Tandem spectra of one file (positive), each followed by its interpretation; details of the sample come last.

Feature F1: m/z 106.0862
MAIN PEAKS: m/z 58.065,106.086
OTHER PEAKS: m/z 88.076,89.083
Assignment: C4H12NO2+; most likely C4H11NO2 as [M+H]+. No structure assigned. Estimated probability 0.92. Eluted at 1.6 min.
Structure candidates for C4H11NO2 [M+H]+, most likely first: 49% 2-hydroxy-N,N-dimethylethanamine oxide, C[N+](C)([O-])CCO | 51% other

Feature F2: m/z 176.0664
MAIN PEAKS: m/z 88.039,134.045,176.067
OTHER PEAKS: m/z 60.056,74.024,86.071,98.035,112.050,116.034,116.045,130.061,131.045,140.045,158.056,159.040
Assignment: Level 2: Guanidinosuccinate | C5H9N3O4 | [M+H]+ | N=C(N)NC(CC(=O)O)C(=O)O. Eluted at 1.7 min.

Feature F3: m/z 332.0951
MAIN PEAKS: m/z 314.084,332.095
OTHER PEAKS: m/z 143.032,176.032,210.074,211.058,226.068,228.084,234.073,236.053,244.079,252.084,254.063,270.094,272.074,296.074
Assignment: [M+Na]+, C11H19NO9, CC(=O)NC1C(O)CC(O)(C(=O)O)OC1C(O)C(O)CO, N-acetylneuraminate [level 2] A positional isomer or stereoisomer could give the same spectrum. Eluted at 1.7 min.

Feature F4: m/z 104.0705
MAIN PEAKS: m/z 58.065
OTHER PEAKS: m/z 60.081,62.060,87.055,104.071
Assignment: C4H10NO2+; most likely C4H9NO2 as [M+H]+. No structure assigned. Estimated probability 0.93. Eluted at 1.7 min.
Structure candidates for C4H9NO2 [M+H]+, most likely first: 29% Dimethylglycine, CN(C)CC(=O)O | 9% N-Ethylglycine, CCNCC(=O)O | 5% 3-amino-1-hydroxybutan-2-one, CC(N)C(=O)CO | 57% other

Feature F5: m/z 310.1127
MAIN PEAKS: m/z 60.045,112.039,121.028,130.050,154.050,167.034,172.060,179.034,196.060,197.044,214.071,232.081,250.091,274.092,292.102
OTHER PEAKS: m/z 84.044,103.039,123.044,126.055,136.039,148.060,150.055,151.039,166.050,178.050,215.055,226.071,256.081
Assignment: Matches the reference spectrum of N-acetylneuraminate. Formula C11H19NO9, ion [M+H]+, structure CC(=O)NC1C(O)CC(O)(C(=O)O)OC1C(O)C(O)CO. Isomers are not excluded. Eluted at 1.7 min.

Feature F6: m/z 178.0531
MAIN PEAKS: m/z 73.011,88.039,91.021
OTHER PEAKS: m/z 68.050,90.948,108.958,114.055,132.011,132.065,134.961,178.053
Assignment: The ion is C6H12NO3S+. Estimated probability 1.00. Eluted at 1.7 min.

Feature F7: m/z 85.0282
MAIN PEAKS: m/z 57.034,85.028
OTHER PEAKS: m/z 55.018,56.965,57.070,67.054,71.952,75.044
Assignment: The ion is C4H5O2+. Estimated probability 0.99. Eluted at 1.8 min.

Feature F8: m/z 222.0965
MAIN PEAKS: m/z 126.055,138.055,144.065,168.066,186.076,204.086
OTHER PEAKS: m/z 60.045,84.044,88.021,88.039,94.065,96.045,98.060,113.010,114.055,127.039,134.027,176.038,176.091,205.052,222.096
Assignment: Neutral formula C8H15NO6 ([M+H]+); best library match N-acetylglucosamine, SMILES CC(=O)NC1C(O)OC(CO)C(O)C1O. Could also be N-Acetyl-D-Mannosamine (CC(=O)NC(C=O)C(O)C(O)C(O)CO). Eluted at 1.8 min.

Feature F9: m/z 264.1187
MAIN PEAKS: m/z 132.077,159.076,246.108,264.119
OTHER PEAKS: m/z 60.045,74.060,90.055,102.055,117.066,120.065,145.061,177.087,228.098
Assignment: C9H18N3O6+; most likely C9H17N3O6 as [M+H]+. No structure assigned. Estimated probability 0.99. Eluted at 1.8 min.
Structure candidates for C9H17N3O6 [M+H]+, most likely first: 35% Creatine riboside, CN(CC(=O)O)C(N)=NC1OC(CO)C(O)C1O | 65% other

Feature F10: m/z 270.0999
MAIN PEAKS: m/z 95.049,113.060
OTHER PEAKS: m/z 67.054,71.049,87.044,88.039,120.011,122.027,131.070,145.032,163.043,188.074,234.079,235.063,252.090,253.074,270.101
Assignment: The ion is C9H20NO6S+. Likely class: Carboxylic acids and derivatives. Estimated probability 0.99. Eluted at 1.8 min.

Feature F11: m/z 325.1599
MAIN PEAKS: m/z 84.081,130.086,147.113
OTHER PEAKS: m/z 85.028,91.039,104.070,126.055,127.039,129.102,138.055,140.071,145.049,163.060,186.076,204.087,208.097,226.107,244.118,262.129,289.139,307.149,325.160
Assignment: C12H25N2O8+; most likely C12H24N2O8 as [M+H]+. No structure assigned. Estimated probability 0.96. Eluted at 1.8 min.
Structure candidates for C12H24N2O8 [M+H]+, most likely first: 36% NC(CCCCNC(=O)C(O)C(O)C(O)C(O)CO)C(=O)O | 11% NCCCCC(NC(=O)C(O)C(O)C(O)C(O)CO)C(=O)O | 7% NCCCCC(N)C(=O)OCC(O)C(O)C(O)C(O)C(=O)O | 7% NCCCCC(NC1(O)OC(CO)C(O)C(O)C1O)C(=O)O | 4% NCCCCC(N)(C(=O)O)C1(O)OC(CO)C(O)C(O)C1O | 35% other

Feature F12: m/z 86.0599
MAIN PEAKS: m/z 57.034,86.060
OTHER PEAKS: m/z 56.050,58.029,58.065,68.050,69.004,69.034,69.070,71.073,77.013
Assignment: The ion is C4H8NO+. Estimated probability 1.00. Eluted at 1.8 min.

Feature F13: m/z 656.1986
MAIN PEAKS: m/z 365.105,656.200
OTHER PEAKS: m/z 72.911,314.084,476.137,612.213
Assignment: Putatively Glycan 3'-Sialyllactose (C23H39NO19, [M+Na]+): CC(=O)NC1C(O)CC(OC2C(O)C(CO)OC(OC3C(CO)OC(O)C(O)C3O)C2O)(C(=O)O)OC1C(O)C(O)CO Ambiguous: Glycan 6'-Sialyllactose (CC(=O)NC1C(O)CC(OCC2OC(OC3C(CO)OC(O)C(O)C3O)C(O)C(O)C2O)(C(=O)O)OC1C(O)C(O)CO) fits too. Eluted at 1.8 min.

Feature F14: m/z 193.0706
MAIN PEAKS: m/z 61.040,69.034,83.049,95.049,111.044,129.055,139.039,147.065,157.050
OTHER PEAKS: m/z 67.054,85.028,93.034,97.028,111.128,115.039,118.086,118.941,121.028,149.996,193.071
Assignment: Level 2: Quinic acid | C7H12O6 | [M+H]+ | O=C(O)C1(O)CC(O)C(O)C(O)C1. Eluted at 1.8 min.

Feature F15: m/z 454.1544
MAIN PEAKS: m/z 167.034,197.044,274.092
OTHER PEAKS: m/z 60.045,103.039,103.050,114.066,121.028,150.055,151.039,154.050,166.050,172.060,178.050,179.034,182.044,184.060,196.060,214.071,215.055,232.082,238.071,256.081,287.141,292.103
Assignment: The ion is C17H28NO13+. Estimated probability 0.92. Eluted at 1.8 min.

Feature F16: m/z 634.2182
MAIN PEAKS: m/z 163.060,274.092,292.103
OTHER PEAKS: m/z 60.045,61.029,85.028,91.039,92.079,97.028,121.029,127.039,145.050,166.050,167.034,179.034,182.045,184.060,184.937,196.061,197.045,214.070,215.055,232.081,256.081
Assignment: Glycan 3'-Sialyllactose, CC(=O)NC1C(O)CC(OC2C(O)C(CO)OC(OC3C(CO)OC(O)C(O)C3O)C2O)(C(=O)O)OC1C(O)C(O)CO or a close isomer (C23H39NO19, [M+H]+). Estimated probability 0.99. Eluted at 1.8 min.
Structure candidates for C23H39NO19 [M+H]+, most likely first: 14% Glycan 3'-Sialyllactose, CC(=O)NC1C(O)CC(OC2C(O)C(CO)OC(OC3C(CO)OC(O)C(O)C3O)C2O)(C(=O)O)OC1C(O)C(O)CO | 7% 3'-Sialyllactose, CC(=O)NC1C(O)CC(OC2C(O)C(CO)OC(OC(C(O)CO)C(O)C(O)C=O)C2O)(C(=O)O)OC1C(O)C(O)CO | 6% Glycan 6'-Sialyllactose, CC(=O)NC1C(O)CC(OCC2OC(OC3C(CO)OC(O)C(O)C3O)C(O)C(O)C2O)(C(=O)O)OC1C(O)C(O)CO | 3% CC(=O)NC1C(O)CC(OC2C(O)C(CO)OC(OC3C(O)C(O)OC(CO)C3O)C2O)(C(=O)O)OC1C(O)C(O)CO | 3% CC(=O)NC1C(O)CC(OCC2OC(OC(C(O)CO)C(O)C(O)C=O)C(O)C(O)C2O)(C(=O)O)OC1C(O)C(O)CO | 67% other

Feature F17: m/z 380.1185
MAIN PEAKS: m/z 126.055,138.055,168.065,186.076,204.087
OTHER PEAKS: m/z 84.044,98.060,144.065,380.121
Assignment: The ion is C14H22NO11+. Estimated probability 0.99. Eluted at 1.8 min.

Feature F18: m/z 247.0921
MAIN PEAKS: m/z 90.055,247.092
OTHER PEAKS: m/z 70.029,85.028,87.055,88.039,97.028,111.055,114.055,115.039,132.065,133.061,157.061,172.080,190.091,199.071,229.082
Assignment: The ion is C9H15N2O6+. Estimated probability 1.00. Eluted at 1.9 min.
Structure candidates, most likely first: 14% 5,6-Dihydrouridine, O=C1CCN(C2OC(CO)C(O)C2O)C(=O)N1 as [M+H]+ | 11% CC(NC(=O)NC1OC(CO)C(O)C1O)C(=O)O as [M+H-H2O]+ | 75% other

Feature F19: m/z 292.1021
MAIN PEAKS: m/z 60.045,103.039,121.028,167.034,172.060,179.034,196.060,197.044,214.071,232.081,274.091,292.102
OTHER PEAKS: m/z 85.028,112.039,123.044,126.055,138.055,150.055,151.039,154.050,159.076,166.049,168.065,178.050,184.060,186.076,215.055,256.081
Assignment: The ion is C11H18NO8+. Estimated probability 1.00. Eluted at 1.9 min.

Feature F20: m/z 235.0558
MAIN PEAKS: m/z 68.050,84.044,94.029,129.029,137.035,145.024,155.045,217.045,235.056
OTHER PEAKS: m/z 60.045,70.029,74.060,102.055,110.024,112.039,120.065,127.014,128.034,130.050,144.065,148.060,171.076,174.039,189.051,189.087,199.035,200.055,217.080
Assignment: C7H11N2O7+; most likely C7H10N2O7 as [M+H]+. No structure assigned. Estimated probability 0.96. Eluted at 1.9 min.

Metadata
Species: Homo sapiens
Treatment: smokers
Material: urine
Method: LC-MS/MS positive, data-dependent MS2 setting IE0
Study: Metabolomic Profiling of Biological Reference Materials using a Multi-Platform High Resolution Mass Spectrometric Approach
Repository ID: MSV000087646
